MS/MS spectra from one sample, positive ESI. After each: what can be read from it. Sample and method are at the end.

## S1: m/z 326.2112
vs (over 50%): 326.2113 [C21H28NO2+ (precursor)]
s (20 to 50%): 210.1275 [C15H16N+] 228.1383 [C15H18NO+] 256.1331 [C16H18NO2+]
w (up to 5%): 70.0654 [C4H8N+] 71.0857 [C5H11+] 86.0965 [C5H12N+] 120.0809 154.0649 167.0732 168.0802 180.0809 181.0883 195.1037 229.1548
Ion C21H28NO2+, likely [M+H]+ of C21H27NO2; structure open. It comes off at 4.1 min.

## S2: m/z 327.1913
vs (over 50%): 168.1019 [C9H14NO2+] 196.0967 [C10H14NO3+]
s (20 to 50%): 70.0654 [C4H8N+]
m (5 to 20%): 84.0809 [C5H10N+] 86.0964 [C5H12N+] 111.0805 [C7H11O+] 120.0807 [C8H10N+] 182.1176 [C10H16NO2+]
w (up to 5%): 79.0543 83.0859 [C6H11+] 91.0543 93.0699 110.0709 117.0694 129.0697 157.1007 281.1866 309.1817 [C16H25N2O4+]
Ion C16H27N2O5+, likely [M+H]+ of C16H26N2O5; structure open. Class: Carboxylic acids and derivatives. It comes off at 4.1 min.

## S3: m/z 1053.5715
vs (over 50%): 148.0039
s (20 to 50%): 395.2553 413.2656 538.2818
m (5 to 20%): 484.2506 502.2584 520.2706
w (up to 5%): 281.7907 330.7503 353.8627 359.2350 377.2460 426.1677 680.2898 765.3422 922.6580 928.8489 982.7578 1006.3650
Composition C52H90N2NaO14S2+; not identified further. It comes off at 4.1 min.
Candidates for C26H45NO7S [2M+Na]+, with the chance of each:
- Taurocholic acid, CC(CCC(=O)NCCS(=O)(=O)O)C1CCC2C3C(O)CC4CC(O)CCC4(C)C3CC(O)C12C 0.30
- taurohyocholic acid, CC(CCC(=O)NCCS(=O)(=O)O)C1CCC2C3C(O)C(O)C4CC(O)CCC4(C)C3CCC12C 0.10
- CC(CCC(=O)NCCS(=O)(=O)O)C1CCC2C3(O)CCC4CC(O)CCC4(C)C3CC(O)C12C 0.04
- something else 0.56

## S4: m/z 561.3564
vs (over 50%): 462.2669 [C26H40NO4S+]
s (20 to 50%): 86.0965 [C5H12N+] 126.0218 [C2H8NO3S+] 319.2418 [C16H35N2O2S+] 337.2524 [C16H37N2O3S+]
m (5 to 20%): 70.0654 [C4H8N+] 120.0805 [C8H10N+] 159.1170 [C12H15+] 199.1476 [C15H19+] 208.0642 [C7H14NO4S+] 209.1321 213.1635 [C16H21+] 227.1430 [C16H19O+] 227.1788 [C17H23+] 480.2769 [C26H42NO5S+]
w (up to 5%): 72.0810 81.0701 85.0284 85.0649 91.8698 107.0853 119.0857 121.1009 145.1002 147.1163 171.1167 185.1320 [C14H17+] 211.1470 229.1552 237.1631 241.1568 241.1950 [C18H25+] 281.2266 293.2249 436.3470 498.2884
Ion C28H53N2O7S+, likely [M+NH4]+ of C28H49NO7S; structure open. Class: Steroids and steroid derivatives. It comes off at 4.1 min.

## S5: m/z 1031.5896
vs (over 50%): 462.2671 [C26H40NO4S+]
s (20 to 50%): 126.0219 [C2H8NO3S+] 319.2418 337.2526 480.2775 [C26H42NO5S+]
m (5 to 20%): 159.1170 [C12H15+] 199.1479 [C15H19+] 208.0637 [C7H14NO4S+] 209.1324 213.1636 [C16H21+] 227.1432 [C16H19O+] 227.1783 498.2888 [C26H44NO6S+]
w (up to 5%): 81.0698 85.0649 95.0852 107.0853 121.1011 145.1012 147.1163 157.1016 161.1322 185.1324 211.1480 [C16H19+] 223.1483 225.1634 229.1584 241.1586 241.1948 [C18H25+] 295.2419 463.2678
Composition C52H91N2O14S2+; not identified further. Class: Steroids and steroid derivatives. It comes off at 4.1 min.
Candidates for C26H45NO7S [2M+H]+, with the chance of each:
- Taurocholic acid, CC(CCC(=O)NCCS(=O)(=O)O)C1CCC2C3C(O)CC4CC(O)CCC4(C)C3CC(O)C12C 0.30
- something else 0.70

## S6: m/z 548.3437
vs (over 50%): 86.0965 [C5H12N+] 185.1647 [C10H21N2O+]
s (20 to 50%): 72.0810 [C4H10N+] 143.1178 [C7H15N2O+] 166.0862 [C9H12NO2+] 171.1127 [C8H15N2O2+] 213.1595 [C11H21N2O2+] 270.1810 [C13H24N3O3+]
m (5 to 20%): 70.0654 [C4H8N+] 120.0807 [C8H10N+] 279.1701 [C15H23N2O3+] 355.2702 [C18H35N4O3+] 383.2647 [C19H35N4O4+]
w (up to 5%): 130.0502 147.0766 157.0974 199.1804 [C11H23N2O+] 227.1757 253.2277 284.1967 336.1901
Ion C28H46N5O6+, likely [M+H]+ of C28H45N5O6; structure open. It comes off at 4.1 min.

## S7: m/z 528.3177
vs (over 50%): 70.0654 [C4H8N+] 229.1547 [C11H21N2O3+]
s (20 to 50%): 86.0965 [C5H12N+]
m (5 to 20%): 130.0652 [C9H8N+] 159.0917 [C10H11N2+] 199.1805 [C11H23N2O+] 255.1488 [C16H19N2O+] 272.1757 [C16H22N3O+]
w (up to 5%): 120.0805 141.1022 143.1181 [C7H15N2O+] 144.0809 171.1126 183.1490 187.0863 [C11H11N2O+] 200.1432 [C14H18N+] 227.1539 227.1749 284.1967 [C14H26N3O3+] 300.1702 [C17H22N3O2+] 369.2852
Ion C28H42N5O5+, likely [M+H]+ of C28H41N5O5; structure open. It comes off at 4.1 min.

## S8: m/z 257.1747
vs (over 50%): 81.0700 [C6H9+] 95.0855 [C7H11+] 257.1740 [C14H25O4+ (precursor)]
s (20 to 50%): 67.0546 [C5H7+] 69.0702 [C5H9+] 85.0649 [C5H9O+] 147.1167 [C11H15+]
m (5 to 20%): 55.0547 [C4H7+] 57.0340 [C3H5O+] 71.0494 [C4H7O+] 79.0543 [C6H7+] 83.0856 [C6H11+] 91.0542 [C7H7+] 93.0697 [C7H9+] 99.0805 [C6H11O+] 105.0701 [C8H9+] 107.0853 [C8H11+] 119.0856 [C9H11+] 121.1013 [C9H13+] 123.1167 [C9H15+] 137.1319 [C10H17+] 165.1274 [C11H17O+] 183.1375 [C11H19O2+]
w (up to 5%): 57.0703 70.0654 97.0645 [C6H9O+] 97.1011 123.0801 129.0690 169.1012 197.1316 201.1479 239.1421 239.1795 240.1940
Composition C14H25O4+; not identified further. It comes off at 4.1 min.

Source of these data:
Source given for the study: environmental samples
Mass spectrometer: Q Exactive
Method: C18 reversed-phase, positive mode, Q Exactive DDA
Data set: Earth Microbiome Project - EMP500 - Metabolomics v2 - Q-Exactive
